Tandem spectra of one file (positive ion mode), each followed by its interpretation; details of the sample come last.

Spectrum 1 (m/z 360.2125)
201.123 100 = C9H17N2O3+
229.118 15 = C10H17N2O4+
202.071 11 = C8H12NO5+
217.134 10 = C13H17N2O+
184.061 9 = C8H10NO4+
183.113 7 = C9H15N2O2+
132.102 7 = C6H14NO2+
202.127 6
297.145 6 = C14H21N2O5+ (loss of C2H9NO)
116.071 5 = C5H10NO2+
211.108 5 = C10H15N2O3+
Call: Ion C16H30N3O6+, likely [M+H]+ of C16H29N3O6; structure open. Estimated probability 0.96. RT 174 s.

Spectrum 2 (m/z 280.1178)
216.102 100 = C13H14NO2+ (loss of CH2O2 + H2O)
120.081 93
166.086 44 = C9H12NO2+
262.107 17 = C14H16NO4+ (loss of H2O)
244.097 15 = C14H14NO3+ (loss of 2 H2O)
115.039 14 = C5H7O3+
217.105 7
131.049 6 = C9H7O+
234.113 5 = C13H16NO3+ (loss of CH2O2)
Call: Composition C14H18NO5+; not identified further. Class: Carboxylic acids and derivatives. Estimated probability 1.00. RT 184 s.

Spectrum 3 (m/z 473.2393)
158.097 100 = C11H12N+
298.192 63 = C18H24N3O+
185.107 61 = C12H13N2+
196.076 31 = C13H10NO+
212.092 30 = C10H14NO4+
148.060 21 = C5H10NO4+
174.091 20 = C11H12NO+
326.186 18 = C19H24N3O2+
271.129 17 = C12H19N2O5+
299.124 17 = C13H19N2O6+
253.118 17 = C12H17N2O4+
310.128 12 = C15H20NO6+
292.118 12 = C15H18NO5+
141.102 11 = C7H13N2O+
261.145 11 = C11H21N2O5+
243.134 10 = C11H19N2O4+
156.081 10 = C11H10N+
264.123 10 = C14H18NO4+
473.241 9 = C24H33N4O6+ precursor
281.165 9 = C18H21N2O+
299.195 8
166.086 8 = C9H12NO2+
Call: Ion C24H33N4O6+, likely [M+H]+ of C24H32N4O6; structure open. Estimated probability 0.95. RT 174 s.

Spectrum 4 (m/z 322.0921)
165.055 100 = C9H9O3+
230.081 100 = C13H12NO3+ (loss of C2H4O4)
128.107 91
107.049 82 = C7H7O+
276.087 79 = C14H14NO5+ (loss of CH2O2)
214.086 60 = C13H12NO2+
258.076 48 = C14H12NO4+ (loss of CH2O2 + H2O)
136.076 41 = C8H10NO+
248.092 37 = C13H14NO4+ (loss of C2H2O3)
123.044 34 = C7H7O2+
147.044 29 = C9H7O2+
182.081 28 = C9H12NO3+
170.045 26 = C7H8NO4+
113.023 20 = C5H5O3+
119.049 19 = C8H7O+
212.071 18 = C13H10NO2+
135.068 18 = C8H9NO+•
208.097 17 = C11H14NO3+
186.091 16 = C12H12NO+
281.040 14
198.040 14 = C8H8NO5+
216.050 13 = C8H10NO6+
Call: Composition C15H16NO7+; not identified further. Estimated probability 1.00. RT 186 s.

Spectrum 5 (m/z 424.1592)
120.081 100
242.118 28 = C15H16NO2+
286.107 26 = C16H16NO4+
268.097 26
166.086 18 = C9H12NO2+
270.112 15 = C16H16NO3+
360.144 13 = C19H22NO6+ (loss of CH2O2 + H2O)
240.102 13 = C15H14NO2+
139.039 13 = C7H7O3+
406.150 10 = C20H24NO8+ (loss of H2O)
314.102 9 = C17H16NO5+
258.113 8 = C15H16NO3+
213.076 7 = C10H13O5+
314.139 7 = C18H20NO4+
288.123 6 = C16H18NO4+
167.034 6 = C8H7O4+
222.112 6 = C12H16NO3+
342.134 6 = C19H20NO5+ (loss of CH6O4)
121.084 6
362.160 5 = C19H24NO6+ (loss of CH2O3)
169.086 5 = C9H13O3+
247.155 5
Call: Ion C20H26NO9+, likely [M+H]+ of C20H25NO9; structure open. Class: Carboxylic acids and derivatives. Estimated probability 0.90. RT 182 s.

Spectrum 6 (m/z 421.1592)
256.082 100 = C11H14NO6+
421.159 85 = C20H25N2O8+ precursor
375.155 85 = C19H23N2O6+ (loss of CH2O2)
210.076 71 = C10H12NO4+
286.107 62 = C16H16NO4+
120.081 58
304.118 51 = C16H18NO5+
329.150 43 = C18H21N2O4+ (loss of C2H4O4)
228.087 41 = C10H14NO5+
332.113 38 = C17H18NO6+ (loss of C3H7NO2)
308.158 36
166.086 35 = C9H12NO2+
285.123 29 = C16H17N2O3+
261.123 28 = C14H17N2O3+
357.144 24 = C19H21N2O5+ (loss of CH2O2 + H2O)
190.086 22 = C11H12NO2+
136.076 18 = C8H10NO+
376.159 13
307.128 13 = C15H19N2O5+
197.092 13 = C9H13N2O3+
324.106 12
311.140 11 = C18H19N2O3+
Call: Ion C20H25N2O8+, likely [M+H]+ of C20H24N2O8; structure open. Class: Carboxylic acids and derivatives. Estimated probability 0.94. RT 177 s.

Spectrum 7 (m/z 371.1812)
336.144 100 = C17H22NO6+ (loss of H2O + NH3)
120.081 38
216.102 27
244.097 22 = C14H14NO3+
262.108 21 = C14H16NO4+
337.148 14
234.113 12 = C13H16NO3+
335.103 10
353.113 8
213.123 8 = C10H17N2O3+
189.076 8 = C8H13O5+
222.113 6 = C12H16NO3+
225.037 5
318.134 4 = C17H20NO5+ (loss of 2 H2O + NH3)
Call: Ion C17H27N2O7+, likely [M+NH4]+ of C17H23NO7; structure open. Class: Carboxylic acids and derivatives. Estimated probability 0.98. RT 188 s.

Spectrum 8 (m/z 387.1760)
341.171 100 = C16H25N2O6+ (loss of CH2O2)
252.123 96 = C13H18NO4+
256.082 75 = C11H14NO6+
298.129 43 = C14H20NO6+ (loss of C3H7NO2)
273.121 33 = C12H19NO6+•
228.087 30 = C10H14NO5+
270.134 29 = C13H20NO5+
120.081 28
210.076 27 = C10H12NO4+
295.165 25 = C15H23N2O4+ (loss of C2H4O4)
132.102 21 = C6H14NO2+
323.160 20 = C16H23N2O5+ (loss of CH2O2 + H2O)
324.144 17 = C16H22NO6+ (loss of CH5NO2)
340.140 14 = C16H22NO7+ (loss of CH5NO)
238.071 9 = C11H12NO5+
342.174 9
235.144 9 = C13H19N2O2+
156.102 8 = C8H14NO2+
253.155 8 = C13H21N2O3+
370.129 8
369.166 7 = C17H25N2O7+ (loss of H2O)
212.092 7 = C10H14NO4+
Call: Ion C17H27N2O8+, likely [M+H]+ of C17H26N2O8; structure open. Class: Carboxylic acids and derivatives. Estimated probability 0.95. RT 176 s.

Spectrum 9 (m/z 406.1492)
120.081 100
323.197 41
371.218 17
286.107 16 = C16H16NO4+
222.113 13 = C12H16NO3+
268.097 12 = C16H14NO3+
406.149 11 = C20H24NO8+ precursor
372.166 11
353.207 10
242.066 8 = C10H12NO6+
214.071 8 = C9H12NO5+
210.113 7 = C11H16NO3+
166.086 7 = C9H12NO2+
139.039 6 = C7H7O3+
245.186 6
389.228 5
240.102 5 = C15H14NO2+
103.039 5 = C4H7O3+
361.140 4
304.118 4 = C16H18NO5+
Call: Composition C20H24NO8+; not identified further. Class: Carboxylic acids and derivatives. Estimated probability 0.91. RT 175 s.

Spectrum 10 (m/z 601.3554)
201.123 100 = C9H17N2O3+
401.240 85 = C18H33N4O6+
601.356 36 = C27H49N6O9+ precursor
183.113 14 = C9H15N2O2+
166.086 13 = C9H12NO2+
283.129 13 = C13H19N2O5+
402.243 11
154.086 8 = C8H12NO2+
165.102 7 = C9H13N2O+
202.127 6
301.140 6
100.039 4 = C4H6NO2+
Call: [M+H]+ of deferrioxamine E (C27H48N6O9); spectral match. N1(O)CCCCCNC(=O)CCC(=O)N(O)CCCCCNC(=O)CCC(=O)N(O)CCCCCNC(=O)CCC1=O. Belongs to Phenylpropanoids and polyketides > Macrolactams. RT 175 s.

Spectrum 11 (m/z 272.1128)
226.107 100 = C11H16NO4+ (loss of CH2O2)
208.097 30 = C11H14NO3+ (loss of CH2O2 + H2O)
180.102 26 = C10H14NO2+ (loss of C2H4O4)
158.045 17 = C6H8NO4+
158.118 16 = C8H16NO2+
113.023 10 = C5H5O3+
132.102 9 = C6H14NO2+
182.118 7 = C10H16NO2+ (loss of C2H2O4)
272.113 6 = C12H18NO6+ precursor
227.111 6
164.107 5 = C10H14NO+
140.034 4 = C6H6NO3+
Call: Ion C12H18NO6+, likely [M+H]+ of C12H17NO6; structure open. Class: Carboxylic acids and derivatives. Estimated probability 0.93. RT 183 s.

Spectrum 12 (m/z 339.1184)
276.087 100 = C14H14NO5+ (loss of CH5NO2)
322.092 63 = C15H16NO7+ (loss of NH3)
165.055 48 = C9H9O3+
258.076 36 = C14H12NO4+ (loss of CH7NO3)
230.081 29 = C13H12NO3+
107.049 23 = C7H7O+
214.086 19 = C13H12NO2+
248.092 18 = C13H14NO4+ (loss of C2H5NO3)
182.081 13 = C9H12NO3+
216.051 12 = C8H10NO6+
136.076 11 = C8H10NO+
277.090 10
120.081 8
123.044 7 = C7H7O2+
323.096 6
170.045 6 = C7H8NO4+
147.044 6 = C9H7O2+
135.068 5
198.040 5 = C8H8NO5+
186.091 5 = C12H12NO+
113.023 4 = C5H5O3+
209.042 4
Call: Composition C15H19N2O7+; not identified further. Class: Carboxylic acids and derivatives. Estimated probability 1.00. RT 186 s.

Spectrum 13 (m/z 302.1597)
302.160 100 = C14H24NO6+ precursor
182.118 81 = C10H16NO2+
103.039 37 = C4H7O3+
114.055 34 = C5H8NO2+
200.128 16 = C10H18NO3+
188.128 12 = C9H18NO3+
189.076 10 = C8H13O5+
284.150 9 = C14H22NO5+ (loss of H2O)
228.123 8 = C11H18NO4+ (loss of C3H6O2)
144.066 8 = C6H10NO3+
183.121 6
132.102 5 = C6H14NO2+
115.039 5 = C5H7O3+
210.112 4 = C11H16NO3+ (loss of C3H8O3)
Call: Composition C14H24NO6+; not identified further. Estimated probability 0.99. RT 173 s.

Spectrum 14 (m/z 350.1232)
120.081 100
166.086 25 = C9H12NO2+
139.039 15 = C7H7O3+
304.118 13 = C16H18NO5+ (loss of CH2O2)
286.107 11 = C16H16NO4+ (loss of CH2O2 + H2O)
191.118 11
216.102 10 = C13H14NO2+
130.065 8 = C9H8N+
186.076 8 = C8H12NO4+
140.071 7 = C7H10NO2+
268.097 7 = C16H14NO3+ (loss of CH6O4)
262.107 7 = C14H16NO4+ (loss of C3H4O3)
167.034 5 = C8H7O4+
121.084 4
Call: Ion C17H20NO7+, likely [M+H]+ of C17H19NO7; structure open. Class: Carboxylic acids and derivatives. Estimated probability 0.96. RT 183 s.

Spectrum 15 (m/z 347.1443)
266.102 100 = C13H16NO5+ (loss of CH7NO3)
284.113 84 = C13H18NO6+ (loss of CH5NO2)
312.108 65 = C14H18NO7+ (loss of H2O + NH3)
330.118 25 = C14H20NO8+ (loss of NH3)
222.113 25 = C12H16NO3+
294.097 19 = C14H16NO6+ (loss of 2 H2O + NH3)
240.123 15 = C12H18NO4+
118.086 14 = C5H12NO2+
238.107 12 = C12H16NO4+
248.092 12 = C13H14NO4+ (loss of CH9NO4)
267.106 10
286.129 9 = C13H20NO6+ (loss of CH3NO2)
320.170 9
313.111 8
285.116 8
268.118 8 = C13H18NO5+ (loss of CH5NO3)
329.114 8
169.049 7 = C8H9O4+
220.097 7 = C12H14NO3+
256.097 6
250.108 6 = C13H16NO4+ (loss of CH7NO4)
274.107 6
Call: Ion C14H23N2O8+, likely [M+NH4]+ of C14H19NO8; structure open. Estimated probability 0.97. RT 178 s.

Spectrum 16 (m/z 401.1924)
355.187 100 = C17H27N2O6+ (loss of CH2O2)
238.107 97 = C12H16NO4+
270.097 62 = C12H16NO6+
309.181 42 = C16H25N2O4+ (loss of C2H4O4)
242.103 27 = C11H16NO5+
284.113 21 = C13H18NO6+
337.175 17 = C17H25N2O5+ (loss of CH2O2 + H2O)
256.118 16 = C12H18NO5+
224.092 15 = C11H14NO4+
116.071 13 = C5H10NO2+
356.190 13
270.133 10 = C13H20NO5+
239.111 10
383.181 9 = C18H27N2O7+ (loss of H2O)
243.134 8 = C11H19N2O4+
210.112 7 = C11H16NO3+
269.150 6 = C13H21N2O4+
310.185 6
222.112 6 = C12H16NO3+
199.144 6 = C10H19N2O2+
156.102 5 = C8H14NO2+
224.128 5 = C12H18NO3+
Call: Ion C18H29N2O8+, likely [M+H]+ of C18H28N2O8; structure open. Class: Carboxylic acids and derivatives. Estimated probability 0.99. RT 185 s.

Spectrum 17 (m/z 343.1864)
212.092 100 = C10H14NO4+
184.097 66 = C9H14NO3+
325.176 53 = C16H25N2O5+ (loss of H2O)
280.118 15 = C14H18NO5+ (loss of C2H9NO)
229.155 12 = C11H21N2O3+
116.071 11 = C5H10NO2+
298.129 10 = C14H20NO6+ (loss of C2H7N)
158.096 9 = C11H12N+
236.128 7 = C13H18NO3+
213.095 6
132.102 6 = C6H14NO2+
254.139 6 = C13H20NO4+ (loss of C3H7NO2)
326.179 6
182.118 5 = C10H16NO2+
Call: Ion C16H27N2O6+, likely [M+H]+ of C16H26N2O6; structure open. Estimated probability 0.97. RT 192 s.
Chance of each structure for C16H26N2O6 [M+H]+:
  CCC(C)C(NC(=O)C1CCCN1C(=O)CCCC(=O)O)C(=O)O (in silico) 7%
  CC(C)CC(NC(=O)C1CCCN1C(=O)CCCC(=O)O)C(=O)O (in silico) 5%
  something else 88%

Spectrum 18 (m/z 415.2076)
284.113 100 = C13H18NO6+
116.071 63 = C5H10NO2+
236.128 58 = C13H18NO3+
254.139 53 = C13H20NO4+
282.134 41 = C14H20NO5+
238.108 32 = C12H16NO4+
298.129 30 = C14H20NO6+
371.218 26 = C18H31N2O6+ (loss of CO2)
300.145 24 = C14H22NO6+
415.208 24 = C19H31N2O8+ precursor
351.192 24 = C18H27N2O5+ (loss of CH2O2 + H2O)
252.123 23 = C13H18NO4+
368.190 23
208.133 23 = C12H18NO2+
316.027 19
253.127 15
296.149 13 = C15H22NO5+
262.052 11
168.102 11 = C9H14NO2+
278.139 11 = C15H20NO4+
369.205 10
285.116 10
Call: Ion formula probably C19H31N2O8+. Estimated probability 0.78. RT 180 s.

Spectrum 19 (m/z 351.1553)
120.081 100
216.102 100 = C13H14NO2+
262.108 62 = C14H16NO4+ (loss of C3H7NO2)
140.071 62 = C7H10NO2+
186.076 50 = C8H12NO4+
304.118 33 = C16H18NO5+ (loss of CH5NO)
311.139 29
244.097 29 = C14H14NO3+
130.065 25 = C9H8N+
166.086 20 = C9H12NO2+
192.102 16 = C11H14NO2+
136.076 16 = C8H10NO+
305.122 12
234.113 11 = C13H16NO3+
283.144 10
121.084 10
305.186 10
168.066 9 = C8H10NO3+
258.113 8 = C15H16NO3+ (loss of C2H7NO3)
139.039 8 = C7H7O3+
217.106 7
158.118 6 = C8H16NO2+
Call: Ion C17H23N2O6+, likely [M+H]+ of C17H22N2O6; structure open. Estimated probability 0.96. RT 179 s.

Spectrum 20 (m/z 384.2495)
112.076 100 = C6H10NO+
225.160 65 = C12H21N2O2+
253.155 19 = C13H21N2O3+
179.154 15 = C11H19N2+
235.144 14 = C13H19N2O2+
207.149 11 = C12H19N2O+
197.165 11 = C11H21N2O+
384.249 9 = C19H34N3O5+ precursor
245.186 7 = C12H25N2O3+
226.164 6
156.102 5 = C8H14NO2+
Call: Ion C19H34N3O5+, likely [M+H]+ of C19H33N3O5; structure open. Class: Carboxylic acids and derivatives. Estimated probability 0.99. RT 193 s.

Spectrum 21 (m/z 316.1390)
270.134 100 = C13H20NO5+ (loss of CH2O2)
252.123 68 = C13H18NO4+ (loss of CH2O2 + H2O)
132.102 50 = C6H14NO2+
184.061 21 = C8H10NO4+
139.039 21 = C7H7O3+
202.071 18 = C8H12NO5+
167.034 15 = C8H7O4+
185.045 13 = C8H9O5+
298.129 11 = C14H20NO6+ (loss of H2O)
271.137 8
234.113 7 = C13H16NO3+ (loss of CH6O4)
156.066 6 = C7H10NO3+
253.127 5
203.055 5 = C8H11O6+
280.118 4 = C14H18NO5+ (loss of 2 H2O)
224.128 4 = C12H18NO3+ (loss of C2H4O4)
183.077 4
Call: Ion C14H22NO7+, likely [M+H]+ of C14H21NO7; structure open. Class: Carboxylic acids and derivatives. Estimated probability 0.91. RT 177 s.

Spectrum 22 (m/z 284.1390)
130.065 100 = C9H8N+ indolylmethyl (quinolinium)
284.139 29 = C16H18N3O2+ precursor
170.060 13 = C11H8NO+
132.081 9 = C9H10N+
131.068 5
154.086 4
238.108 4
Call: [M+H]+, C16H17N3O2, O=C1NC(Cc2c[nH]c3ccccc23)C(=O)N2CCCC12, cyclo(L-Trp-L-Pro) [level 2]. Belongs to Organic acids and derivatives > Carboxylic acids and derivatives. RT 182 s.

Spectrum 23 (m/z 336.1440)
216.102 100 = C13H14NO2+
120.081 95
336.144 54 = C17H22NO6+ precursor
244.097 37 = C14H14NO3+ (loss of C3H8O3)
103.039 18 = C4H7O3+
222.113 15 = C12H16NO3+
217.105 8
115.039 7 = C5H7O3+
166.086 7 = C9H12NO2+
189.076 6 = C8H13O5+
262.107 6 = C14H16NO4+ (loss of C3H6O2)
234.113 5 = C13H16NO3+
103.054 5 = C8H7+
181.086 5 = C10H13O3+
227.092 5 = C11H15O5+
121.084 5
318.133 5 = C17H20NO5+ (loss of H2O)
131.049 4 = C9H7O+
Call: Composition C17H22NO6+; not identified further. Estimated probability 0.97. RT 191 s.

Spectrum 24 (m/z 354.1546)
120.081 100
216.102 57 = C13H14NO2+
336.144 47 = C17H22NO6+ (loss of H2O)
244.097 21 = C14H14NO3+
189.076 12 = C8H13O5+
234.112 12 = C13H16NO3+
222.112 10 = C12H16NO3+
103.039 10 = C4H7O3+
262.107 8 = C14H16NO4+ (loss of C3H8O3)
115.039 8 = C5H7O3+
337.147 5
217.105 4
121.084 4
318.134 4 = C17H20NO5+ (loss of 2 H2O)
Call: Ion C17H24NO7+, likely [M+H]+ of C17H23NO7; structure open. Class: Carboxylic acids and derivatives. Estimated probability 1.00. RT 177 s.

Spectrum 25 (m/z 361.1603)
280.118 100 = C14H18NO5+ (loss of CH7NO3)
298.129 100 = C14H20NO6+ (loss of CH5NO2)
326.123 97 = C15H20NO7+ (loss of H2O + NH3)
344.134 34 = C15H22NO8+ (loss of NH3)
236.128 33 = C13H18NO3+
132.102 25 = C6H14NO2+
264.123 24 = C14H18NO4+ (loss of CH7NO4)
254.139 19 = C13H20NO4+
270.061 19
282.134 14 = C14H20NO5+ (loss of CH5NO3)
300.144 14 = C14H22NO6+ (loss of CH3NO2)
196.060 13 = C9H10NO4+
327.127 12
208.097 12 = C11H14NO3+
158.097 12 = C11H12N+
308.113 11 = C15H18NO6+ (loss of 2 H2O + NH3)
252.123 11 = C13H18NO4+
169.050 11 = C8H9O4+
226.071 11 = C10H12NO5+
281.121 11
151.039 11 = C8H7O3+
299.132 9
Call: Ion formula probably C15H25N2O8+. Estimated probability 0.84. RT 187 s.

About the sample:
Source: Streptomyces sp. BK447
Instrument: Q Exactive
Medium: R2A
Strain: Streptomyces sp. BK447
Extract: methanol-water (1:1)
Method: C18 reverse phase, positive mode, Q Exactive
Material: culture supernatant
Study: Populus trees 153 microbial isolates
Accession: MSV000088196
